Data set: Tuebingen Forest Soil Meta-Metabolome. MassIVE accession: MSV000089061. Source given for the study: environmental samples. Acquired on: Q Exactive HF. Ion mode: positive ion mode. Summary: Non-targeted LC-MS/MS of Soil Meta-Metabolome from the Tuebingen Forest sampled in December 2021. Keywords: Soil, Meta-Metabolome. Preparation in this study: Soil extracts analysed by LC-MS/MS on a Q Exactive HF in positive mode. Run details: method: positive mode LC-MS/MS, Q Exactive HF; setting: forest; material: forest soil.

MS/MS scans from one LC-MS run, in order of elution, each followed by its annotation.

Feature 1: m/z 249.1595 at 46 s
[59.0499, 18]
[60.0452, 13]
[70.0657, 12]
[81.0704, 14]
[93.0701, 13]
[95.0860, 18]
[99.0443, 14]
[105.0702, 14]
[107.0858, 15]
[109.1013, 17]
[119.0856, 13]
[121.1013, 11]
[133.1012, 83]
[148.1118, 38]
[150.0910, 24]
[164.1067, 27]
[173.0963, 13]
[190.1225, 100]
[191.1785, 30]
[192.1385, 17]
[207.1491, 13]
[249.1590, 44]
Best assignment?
Composition C14H21N2O2+; not identified further. This ion alone may not settle the call. Estimated probability 0.97.
Peak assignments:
  59.0499 C3H7O+
  60.0452 C2H6NO+
  70.0657 C4H8N+
  81.0704 C6H9+
  93.0701 C7H9+
  95.0860 C7H11+
  99.0443 C5H7O2+
  105.0702 C8H9+
  107.0858 C8H11+
  109.1013 C8H13+
  119.0856 C9H11+
  148.1118 C10H14N+
  150.0910 C9H12NO+ loss of C5H9NO
  164.1067 C10H14NO+ loss of C4H7NO
  173.0963 C12H13O+ loss of C2H8N2O
  190.1225 C12H16NO+ loss of C2H5NO
  192.1385 C12H18NO+ loss of C2H3NO
  207.1491 C12H19N2O+ loss of C2H2O
  249.1590 C14H21N2O2+ precursor

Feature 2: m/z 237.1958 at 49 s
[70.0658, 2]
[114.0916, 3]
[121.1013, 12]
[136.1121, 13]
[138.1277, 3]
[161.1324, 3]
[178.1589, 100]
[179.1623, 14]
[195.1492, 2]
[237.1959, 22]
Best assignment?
Composition C14H25N2O+; not identified further. Estimated probability 0.96.
Peak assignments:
  136.1121 C9H14N+
  178.1589 C12H20N+ loss of C2H5NO
  237.1959 C14H25N2O+ precursor

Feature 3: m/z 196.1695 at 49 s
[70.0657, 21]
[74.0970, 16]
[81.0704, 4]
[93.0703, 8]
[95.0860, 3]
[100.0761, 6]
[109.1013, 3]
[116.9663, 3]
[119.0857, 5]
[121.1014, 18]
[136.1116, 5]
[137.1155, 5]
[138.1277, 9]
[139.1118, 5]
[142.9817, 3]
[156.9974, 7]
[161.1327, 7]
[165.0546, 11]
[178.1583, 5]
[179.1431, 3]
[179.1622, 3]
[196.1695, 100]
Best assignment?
Composition C12H22NO+; not identified further. Estimated probability 0.97.
Peak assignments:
  70.0657 C4H8N+
  74.0970 C4H12N+
  81.0704 C6H9+
  93.0703 C7H9+
  95.0860 C7H11+
  100.0761 C5H10NO+ loss of C7H12
  109.1013 C8H13+ loss of C4H9NO
  119.0857 C9H11+ loss of C3H11NO
  136.1116 C9H14N+ loss of C3H8O
  138.1277 C9H16N+ loss of C3H6O
  139.1118 C9H15O+ loss of C3H7N
  178.1583 C12H20N+ loss of H2O
  179.1431 C12H19O+ loss of NH3
  196.1695 C12H22NO+ precursor

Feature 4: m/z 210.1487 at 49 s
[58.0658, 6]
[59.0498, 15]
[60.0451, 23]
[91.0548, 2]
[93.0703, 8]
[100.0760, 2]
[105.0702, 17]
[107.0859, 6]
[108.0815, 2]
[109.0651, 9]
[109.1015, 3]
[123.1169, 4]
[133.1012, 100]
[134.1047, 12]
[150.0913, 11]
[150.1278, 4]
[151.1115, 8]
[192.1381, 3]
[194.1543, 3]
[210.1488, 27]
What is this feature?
Composition C12H20NO2+; not identified further. Estimated probability 1.00.
Peak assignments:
  58.0658 C3H8N+
  59.0498 C3H7O+
  60.0451 C2H6NO+
  93.0703 C7H9+
  105.0702 C8H9+
  107.0859 C8H11+
  109.0651 C7H9O+
  150.0913 C9H12NO+ loss of C3H8O
  151.1115 C10H15O+ loss of C2H5NO
  210.1488 C12H20NO2+ precursor

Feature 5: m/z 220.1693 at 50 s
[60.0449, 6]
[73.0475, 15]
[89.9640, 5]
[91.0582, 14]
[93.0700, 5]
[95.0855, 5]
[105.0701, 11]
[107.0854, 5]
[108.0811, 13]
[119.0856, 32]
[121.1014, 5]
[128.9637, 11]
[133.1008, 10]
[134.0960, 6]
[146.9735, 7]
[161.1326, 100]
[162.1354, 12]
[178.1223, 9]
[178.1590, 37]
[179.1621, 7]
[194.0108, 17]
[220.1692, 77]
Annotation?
Likely formula C14H21NO ([M+H]+, ion C14H22NO+). Estimated probability 0.75.
Peak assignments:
  60.0449 C2H6NO+
  93.0700 C7H9+
  95.0855 C7H11+
  105.0701 C8H9+
  107.0854 C8H11+
  108.0811 C7H10N+
  119.0856 C9H11+
  134.0960 C9H12N+ loss of C5H10O
  178.1223 C11H16NO+ loss of C3H6
  178.1590 C12H20N+ loss of C2H2O
  220.1692 C14H22NO+ precursor

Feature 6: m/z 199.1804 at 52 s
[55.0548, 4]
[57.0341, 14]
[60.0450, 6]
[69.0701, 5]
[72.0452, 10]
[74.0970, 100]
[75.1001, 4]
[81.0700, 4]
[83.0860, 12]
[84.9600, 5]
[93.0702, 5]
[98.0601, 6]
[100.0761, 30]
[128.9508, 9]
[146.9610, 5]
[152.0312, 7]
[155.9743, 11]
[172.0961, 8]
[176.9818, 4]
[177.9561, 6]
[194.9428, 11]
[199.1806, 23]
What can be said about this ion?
Likely formula C11H22N2O ([M+H]+, ion C11H23N2O+). Likely class: Organic carbonic acids and derivatives. Estimated probability 0.93.
Possible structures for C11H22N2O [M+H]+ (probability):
  3-cyclohexyl-1,1-diethylurea, CCN(CC)C(=O)NC1CCCCC1, p=19%
  other, p=81%
Peak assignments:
  57.0341 C3H5O+
  60.0450 C2H6NO+
  69.0701 C5H9+
  72.0452 C3H6NO+
  74.0970 C4H12N+
  81.0700 C6H9+
  83.0860 C6H11+
  93.0702 C7H9+
  98.0601 C5H8NO+
  100.0761 C5H10NO+ loss of C6H13N
  199.1806 C11H23N2O+ precursor

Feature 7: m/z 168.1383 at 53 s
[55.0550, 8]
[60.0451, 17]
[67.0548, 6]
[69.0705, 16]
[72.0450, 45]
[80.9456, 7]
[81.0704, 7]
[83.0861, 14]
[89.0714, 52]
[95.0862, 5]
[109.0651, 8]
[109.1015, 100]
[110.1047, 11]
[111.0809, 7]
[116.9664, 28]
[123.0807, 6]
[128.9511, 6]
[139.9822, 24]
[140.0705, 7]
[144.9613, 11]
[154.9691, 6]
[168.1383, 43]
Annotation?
Composition C10H18NO+; not identified further. Estimated probability 0.97.
Peak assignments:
  55.0550 C4H7+
  60.0451 C2H6NO+
  67.0548 C5H7+
  69.0705 C5H9+ loss of C5H9NO
  72.0450 C3H6NO+ loss of C7H12
  81.0704 C6H9+ loss of C4H9NO
  83.0861 C6H11+ loss of C4H7NO
  95.0862 C7H11+ loss of C3H7NO
  109.0651 C7H9O+ loss of C3H9N
  109.1015 C8H13+ loss of C2H5NO
  111.0809 C7H11O+ loss of C3H7N
  123.0807 C8H11O+ loss of C2H7N
  168.1383 C10H18NO+ precursor

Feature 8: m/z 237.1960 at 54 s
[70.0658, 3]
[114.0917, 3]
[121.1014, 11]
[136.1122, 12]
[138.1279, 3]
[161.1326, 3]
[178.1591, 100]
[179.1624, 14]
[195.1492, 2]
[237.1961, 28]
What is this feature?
Likely formula C14H24N2O ([M+H]+, ion C14H25N2O+). Estimated probability 0.87.
Possible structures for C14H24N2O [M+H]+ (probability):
  CC(=O)NC1(C)CCC2CC1C(C)=NC2(C)C, p=11%
  other, p=89%
Peak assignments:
  136.1122 C9H14N+
  178.1591 C12H20N+ loss of C2H5NO
  237.1961 C14H25N2O+ precursor

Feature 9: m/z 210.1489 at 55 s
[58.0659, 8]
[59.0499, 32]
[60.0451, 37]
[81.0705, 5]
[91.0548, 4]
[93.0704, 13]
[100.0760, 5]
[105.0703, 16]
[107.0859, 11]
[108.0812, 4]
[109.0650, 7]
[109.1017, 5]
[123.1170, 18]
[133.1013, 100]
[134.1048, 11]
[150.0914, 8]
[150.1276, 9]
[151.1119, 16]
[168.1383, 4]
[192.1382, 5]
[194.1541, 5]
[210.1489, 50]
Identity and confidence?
Composition C12H20NO2+; not identified further. Estimated probability 1.00.
Peak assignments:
  58.0659 C3H8N+
  59.0499 C3H7O+
  60.0451 C2H6NO+
  81.0705 C6H9+
  91.0548 C7H7+
  93.0704 C7H9+
  100.0760 C5H10NO+
  105.0703 C8H9+
  107.0859 C8H11+
  108.0812 C7H10N+
  109.0650 C7H9O+
  109.1017 C8H13+
  150.0914 C9H12NO+ loss of C3H8O
  150.1276 C10H16N+ loss of C2H4O2
  151.1119 C10H15O+ loss of C2H5NO
  192.1382 C12H18NO+ loss of H2O
  210.1489 C12H20NO2+ precursor

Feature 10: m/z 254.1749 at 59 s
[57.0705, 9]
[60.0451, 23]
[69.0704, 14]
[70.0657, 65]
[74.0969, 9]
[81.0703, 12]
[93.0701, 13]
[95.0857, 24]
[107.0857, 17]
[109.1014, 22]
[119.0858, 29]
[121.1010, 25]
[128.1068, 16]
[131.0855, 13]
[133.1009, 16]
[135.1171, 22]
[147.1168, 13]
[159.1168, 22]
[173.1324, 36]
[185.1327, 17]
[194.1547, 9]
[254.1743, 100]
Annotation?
Composition C14H24NO3+; not identified further. Estimated probability 1.00.
Peak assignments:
  57.0705 C4H9+
  69.0704 C5H9+
  81.0703 C6H9+
  93.0701 C7H9+
  95.0857 C7H11+
  107.0857 C8H11+
  109.1014 C8H13+
  119.0858 C9H11+
  194.1547 C12H20NO+ loss of C2H4O2
  254.1743 C14H24NO3+ precursor

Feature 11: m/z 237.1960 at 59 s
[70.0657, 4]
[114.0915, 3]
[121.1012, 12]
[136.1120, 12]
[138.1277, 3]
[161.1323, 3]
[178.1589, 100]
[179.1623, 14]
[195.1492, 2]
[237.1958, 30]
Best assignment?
Likely formula C14H24N2O ([M+H]+, ion C14H25N2O+). Estimated probability 0.87.
Possible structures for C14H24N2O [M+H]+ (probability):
  CC(=O)NC1(C)CCC2CC1C(C)=NC2(C)C, p=11%
  other, p=89%
Peak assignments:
  136.1120 C9H14N+
  178.1589 C12H20N+ loss of C2H5NO
  237.1958 C14H25N2O+ precursor

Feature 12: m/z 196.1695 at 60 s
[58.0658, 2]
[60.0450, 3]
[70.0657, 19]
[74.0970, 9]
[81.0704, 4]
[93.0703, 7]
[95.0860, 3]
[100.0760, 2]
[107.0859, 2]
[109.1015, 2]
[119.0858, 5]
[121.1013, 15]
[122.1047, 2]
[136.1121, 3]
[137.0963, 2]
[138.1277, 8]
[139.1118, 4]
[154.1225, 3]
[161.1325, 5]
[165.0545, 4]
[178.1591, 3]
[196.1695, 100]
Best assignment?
Composition C12H22NO+; not identified further. Estimated probability 0.97.
Peak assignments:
  58.0658 C3H8N+
  60.0450 C2H6NO+
  70.0657 C4H8N+
  74.0970 C4H12N+
  81.0704 C6H9+
  93.0703 C7H9+
  95.0860 C7H11+
  100.0760 C5H10NO+ loss of C7H12
  107.0859 C8H11+ loss of C4H11NO
  109.1015 C8H13+ loss of C4H9NO
  119.0858 C9H11+ loss of C3H11NO
  136.1121 C9H14N+ loss of C3H8O
  137.0963 C9H13O+ loss of C3H9N
  138.1277 C9H16N+ loss of C3H6O
  139.1118 C9H15O+ loss of C3H7N
  154.1225 C9H16NO+ loss of C3H6
  178.1591 C12H20N+ loss of H2O
  196.1695 C12H22NO+ precursor

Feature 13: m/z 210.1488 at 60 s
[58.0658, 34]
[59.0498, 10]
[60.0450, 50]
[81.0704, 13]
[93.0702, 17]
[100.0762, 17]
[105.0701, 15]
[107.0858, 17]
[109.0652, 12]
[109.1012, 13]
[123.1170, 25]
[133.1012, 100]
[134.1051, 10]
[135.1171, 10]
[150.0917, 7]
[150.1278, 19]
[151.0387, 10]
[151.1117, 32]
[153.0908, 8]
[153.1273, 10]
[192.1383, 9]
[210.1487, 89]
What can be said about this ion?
Composition C12H20NO2+; not identified further. Estimated probability 1.00.
Peak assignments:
  58.0658 C3H8N+
  59.0498 C3H7O+
  60.0450 C2H6NO+
  81.0704 C6H9+
  93.0702 C7H9+
  100.0762 C5H10NO+
  105.0701 C8H9+
  107.0858 C8H11+
  109.0652 C7H9O+
  109.1012 C8H13+
  150.0917 C9H12NO+ loss of C3H8O
  150.1278 C10H16N+ loss of C2H4O2
  151.1117 C10H15O+ loss of C2H5NO
  153.0908 C9H13O2+ loss of C3H7N
  153.1273 C10H17O+ loss of C2H3NO
  192.1383 C12H18NO+ loss of H2O
  210.1487 C12H20NO2+ precursor

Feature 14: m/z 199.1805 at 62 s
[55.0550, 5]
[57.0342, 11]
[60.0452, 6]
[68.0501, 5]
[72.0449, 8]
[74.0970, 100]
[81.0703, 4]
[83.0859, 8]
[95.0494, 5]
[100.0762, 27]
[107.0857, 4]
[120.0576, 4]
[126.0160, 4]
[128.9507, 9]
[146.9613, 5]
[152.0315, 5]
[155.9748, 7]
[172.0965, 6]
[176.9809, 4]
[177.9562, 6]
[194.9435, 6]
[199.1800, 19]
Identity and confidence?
Likely formula C11H22N2O ([M+H]+, ion C11H23N2O+). Likely class: Organic carbonic acids and derivatives. Estimated probability 0.92.
Possible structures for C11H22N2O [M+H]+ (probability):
  3-cyclohexyl-1,1-diethylurea, CCN(CC)C(=O)NC1CCCCC1, p=45%
  other, p=55%
Peak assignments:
  55.0550 C4H7+
  57.0342 C3H5O+
  60.0452 C2H6NO+
  68.0501 C4H6N+
  72.0449 C3H6NO+
  74.0970 C4H12N+
  83.0859 C6H11+
  95.0494 C6H7O+
  100.0762 C5H10NO+ loss of C6H13N
  107.0857 C8H11+ loss of C3H12N2O
  199.1800 C11H23N2O+ precursor

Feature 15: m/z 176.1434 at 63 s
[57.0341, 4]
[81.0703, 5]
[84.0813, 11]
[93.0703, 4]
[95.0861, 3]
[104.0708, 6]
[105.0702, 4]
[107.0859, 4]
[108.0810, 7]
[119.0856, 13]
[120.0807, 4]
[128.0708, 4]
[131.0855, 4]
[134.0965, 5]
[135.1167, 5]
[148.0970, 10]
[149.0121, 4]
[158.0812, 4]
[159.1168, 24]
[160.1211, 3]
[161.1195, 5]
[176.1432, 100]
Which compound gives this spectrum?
Composition C12H18N+; not identified further. Estimated probability 0.99.
Peak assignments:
  81.0703 C6H9+ loss of C6H9N
  84.0813 C5H10N+ loss of C7H8
  93.0703 C7H9+ loss of C5H9N
  95.0861 C7H11+ loss of C5H7N
  105.0702 C8H9+ loss of C4H9N
  107.0859 C8H11+ loss of C4H7N
  108.0810 C7H10N+ loss of C5H8
  119.0856 C9H11+ loss of C3H7N
  120.0807 C8H10N+ loss of C4H8
  134.0965 C9H12N+ loss of C3H6
  176.1432 C12H18N+ precursor

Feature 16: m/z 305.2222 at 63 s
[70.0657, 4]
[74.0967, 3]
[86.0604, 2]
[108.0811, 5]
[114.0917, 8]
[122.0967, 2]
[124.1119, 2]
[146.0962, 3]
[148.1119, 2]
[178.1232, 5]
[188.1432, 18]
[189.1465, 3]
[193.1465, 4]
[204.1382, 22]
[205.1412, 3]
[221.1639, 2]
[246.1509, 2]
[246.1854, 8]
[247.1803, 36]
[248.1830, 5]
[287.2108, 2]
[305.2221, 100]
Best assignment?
Likely formula C18H28N2O2 ([M+H]+, ion C18H29N2O2+). Estimated probability 0.81.
Peak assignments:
  70.0657 C4H8N+
  74.0967 C4H12N+
  86.0604 C4H8NO+
  108.0811 C7H10N+
  114.0917 C6H12NO+
  122.0967 C8H12N+
  124.1119 C8H14N+
  146.0962 C10H12N+
  148.1119 C10H14N+
  178.1232 C11H16NO+
  188.1432 C13H18N+
  193.1465 C12H19NO+•
  204.1382 C13H18NO+
  246.1854 C16H24NO+ loss of C2H5NO
  247.1803 C15H23N2O+ loss of C3H6O
  305.2221 C18H29N2O2+ precursor

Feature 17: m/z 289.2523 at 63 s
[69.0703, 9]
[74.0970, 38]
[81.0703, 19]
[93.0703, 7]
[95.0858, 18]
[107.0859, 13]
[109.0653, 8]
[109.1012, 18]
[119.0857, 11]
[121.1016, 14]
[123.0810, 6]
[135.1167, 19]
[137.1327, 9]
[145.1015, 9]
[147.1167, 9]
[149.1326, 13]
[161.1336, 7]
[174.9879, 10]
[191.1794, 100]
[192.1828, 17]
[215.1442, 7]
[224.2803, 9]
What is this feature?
Composition C20H33O+; not identified further. Estimated probability 1.00.
Peak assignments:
  69.0703 C5H9+
  81.0703 C6H9+
  93.0703 C7H9+
  95.0858 C7H11+
  107.0859 C8H11+
  109.0653 C7H9O+
  109.1012 C8H13+
  119.0857 C9H11+
  123.0810 C8H11O+
  137.1327 C10H17+
  191.1794 C14H23+ loss of C6H10O

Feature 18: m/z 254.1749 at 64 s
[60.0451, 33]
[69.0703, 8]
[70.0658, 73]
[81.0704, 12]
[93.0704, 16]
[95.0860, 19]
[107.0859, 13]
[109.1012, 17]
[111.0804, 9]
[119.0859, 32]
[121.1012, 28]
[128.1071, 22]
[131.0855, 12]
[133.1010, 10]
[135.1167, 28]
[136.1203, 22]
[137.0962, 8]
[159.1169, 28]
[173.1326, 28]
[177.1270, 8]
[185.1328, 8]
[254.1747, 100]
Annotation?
Composition C14H24NO3+; not identified further. Estimated probability 1.00.
Peak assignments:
  69.0703 C5H9+
  81.0704 C6H9+
  93.0704 C7H9+
  95.0860 C7H11+
  107.0859 C8H11+
  109.1012 C8H13+
  111.0804 C7H11O+
  119.0859 C9H11+
  137.0962 C9H13O+
  177.1270 C12H17O+ loss of C2H7NO2
  254.1747 C14H24NO3+ precursor

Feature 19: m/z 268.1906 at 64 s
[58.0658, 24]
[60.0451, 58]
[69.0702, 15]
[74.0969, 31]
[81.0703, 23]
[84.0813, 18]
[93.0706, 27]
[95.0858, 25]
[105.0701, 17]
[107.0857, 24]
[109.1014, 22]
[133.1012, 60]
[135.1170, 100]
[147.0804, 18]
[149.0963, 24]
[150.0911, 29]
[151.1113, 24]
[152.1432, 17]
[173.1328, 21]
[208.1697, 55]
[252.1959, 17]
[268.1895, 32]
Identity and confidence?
Composition C15H26NO3+; not identified further. Estimated probability 1.00.
Peak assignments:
  69.0702 C5H9+
  81.0703 C6H9+
  93.0706 C7H9+
  95.0858 C7H11+
  105.0701 C8H9+
  107.0857 C8H11+
  109.1014 C8H13+
  147.0804 C10H11O+
  149.0963 C10H13O+
  150.0911 C9H12NO+
  151.1113 C10H15O+
  152.1432 C10H18N+
  208.1697 C13H22NO+ loss of C2H4O2
  268.1895 C15H26NO3+ precursor

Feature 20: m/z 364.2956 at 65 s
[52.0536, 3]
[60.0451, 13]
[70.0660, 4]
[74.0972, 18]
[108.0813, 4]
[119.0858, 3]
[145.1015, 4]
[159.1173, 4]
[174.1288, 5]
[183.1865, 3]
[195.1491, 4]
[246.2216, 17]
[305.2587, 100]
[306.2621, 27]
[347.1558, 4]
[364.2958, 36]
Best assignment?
Composition C21H38N3O2+; not identified further. This ion alone may not settle the call. Estimated probability 0.92.
Peak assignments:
  60.0451 C2H6NO+
  74.0972 C4H12N+
  108.0813 C7H10N+
  174.1288 C12H16N+
  246.2216 C17H28N+
  305.2587 C19H33N2O+ loss of C2H5NO
  364.2958 C21H38N3O2+ precursor

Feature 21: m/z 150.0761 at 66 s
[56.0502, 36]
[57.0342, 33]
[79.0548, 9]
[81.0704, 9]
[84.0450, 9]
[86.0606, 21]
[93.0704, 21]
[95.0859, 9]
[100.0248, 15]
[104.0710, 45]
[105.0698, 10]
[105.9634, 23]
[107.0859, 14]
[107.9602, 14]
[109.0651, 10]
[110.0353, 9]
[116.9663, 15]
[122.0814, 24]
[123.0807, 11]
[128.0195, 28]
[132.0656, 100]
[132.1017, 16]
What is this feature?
Likely formula C5H11NO4 ([M+H]+, ion C5H12NO4+). Estimated probability 0.92.
Peak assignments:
  56.0502 C3H6N+ loss of C2H6O4
  57.0342 C3H5O+ loss of C2H7NO3
  84.0450 C4H6NO+ loss of CH6O3
  86.0606 C4H8NO+ loss of CH2O2 + H2O
  104.0710 C4H10NO2+ loss of CH2O2
  122.0814 C4H12NO3+ loss of CO
  132.0656 C5H10NO3+ loss of H2O

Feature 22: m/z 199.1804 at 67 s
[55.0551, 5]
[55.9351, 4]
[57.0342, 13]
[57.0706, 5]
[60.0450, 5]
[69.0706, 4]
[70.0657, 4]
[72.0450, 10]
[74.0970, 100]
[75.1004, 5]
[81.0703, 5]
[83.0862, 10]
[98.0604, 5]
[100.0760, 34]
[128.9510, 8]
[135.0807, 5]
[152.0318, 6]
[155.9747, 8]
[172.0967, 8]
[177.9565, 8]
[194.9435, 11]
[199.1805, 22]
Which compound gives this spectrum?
Likely formula C11H22N2O ([M+H]+, ion C11H23N2O+). Likely class: Organic carbonic acids and derivatives. Estimated probability 0.93.
Possible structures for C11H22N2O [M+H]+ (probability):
  3-cyclohexyl-1,1-diethylurea, CCN(CC)C(=O)NC1CCCCC1, p=45%
  other, p=55%
Peak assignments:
  55.0551 C4H7+
  57.0342 C3H5O+
  57.0706 C4H9+
  60.0450 C2H6NO+
  69.0706 C5H9+
  70.0657 C4H8N+
  72.0450 C3H6NO+
  74.0970 C4H12N+
  81.0703 C6H9+
  83.0862 C6H11+
  98.0604 C5H8NO+
  100.0760 C5H10NO+ loss of C6H13N
  199.1805 C11H23N2O+ precursor

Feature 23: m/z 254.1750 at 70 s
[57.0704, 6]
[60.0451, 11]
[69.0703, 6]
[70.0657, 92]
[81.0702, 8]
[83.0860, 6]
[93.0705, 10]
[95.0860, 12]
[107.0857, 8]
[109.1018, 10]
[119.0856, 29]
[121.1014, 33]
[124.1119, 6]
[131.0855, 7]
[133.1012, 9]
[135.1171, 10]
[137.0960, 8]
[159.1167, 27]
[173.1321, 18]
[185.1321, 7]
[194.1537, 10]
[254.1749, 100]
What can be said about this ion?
Composition C14H24NO3+; not identified further. Estimated probability 1.00.
Peak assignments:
  57.0704 C4H9+
  69.0703 C5H9+
  81.0702 C6H9+
  83.0860 C6H11+
  93.0705 C7H9+
  95.0860 C7H11+
  107.0857 C8H11+
  109.1018 C8H13+
  119.0856 C9H11+
  137.0960 C9H13O+
  194.1537 C12H20NO+ loss of C2H4O2
  254.1749 C14H24NO3+ precursor

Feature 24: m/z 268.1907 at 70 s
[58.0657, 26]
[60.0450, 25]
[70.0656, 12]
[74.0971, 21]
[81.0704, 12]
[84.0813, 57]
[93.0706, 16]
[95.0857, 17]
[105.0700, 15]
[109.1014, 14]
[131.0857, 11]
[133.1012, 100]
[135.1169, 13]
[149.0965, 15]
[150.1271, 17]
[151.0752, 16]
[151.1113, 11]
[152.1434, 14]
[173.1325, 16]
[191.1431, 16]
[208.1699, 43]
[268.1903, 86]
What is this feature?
Composition C15H26NO3+; not identified further. Estimated probability 1.00.
Peak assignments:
  81.0704 C6H9+
  93.0706 C7H9+
  95.0857 C7H11+
  105.0700 C8H9+
  109.1014 C8H13+
  149.0965 C10H13O+
  150.1271 C10H16N+
  151.0752 C9H11O2+
  151.1113 C10H15O+
  152.1434 C10H18N+
  191.1431 C13H19O+ loss of C2H7NO2
  208.1699 C13H22NO+ loss of C2H4O2
  268.1903 C15H26NO3+ precursor

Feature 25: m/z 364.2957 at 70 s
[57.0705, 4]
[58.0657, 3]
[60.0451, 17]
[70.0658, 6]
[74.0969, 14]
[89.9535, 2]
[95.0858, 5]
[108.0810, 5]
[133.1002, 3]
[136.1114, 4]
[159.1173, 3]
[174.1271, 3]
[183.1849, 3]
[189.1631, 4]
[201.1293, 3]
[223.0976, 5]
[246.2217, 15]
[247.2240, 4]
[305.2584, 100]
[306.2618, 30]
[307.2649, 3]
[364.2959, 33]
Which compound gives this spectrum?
Composition C21H38N3O2+; not identified further. This ion alone may not settle the call. Estimated probability 0.91.
Peak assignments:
  60.0451 C2H6NO+
  70.0658 C4H8N+
  74.0969 C4H12N+
  95.0858 C7H11+
  108.0810 C7H10N+
  136.1114 C9H14N+
  189.1631 C14H21+
  246.2217 C17H28N+
  305.2584 C19H33N2O+ loss of C2H5NO
  364.2959 C21H38N3O2+ precursor
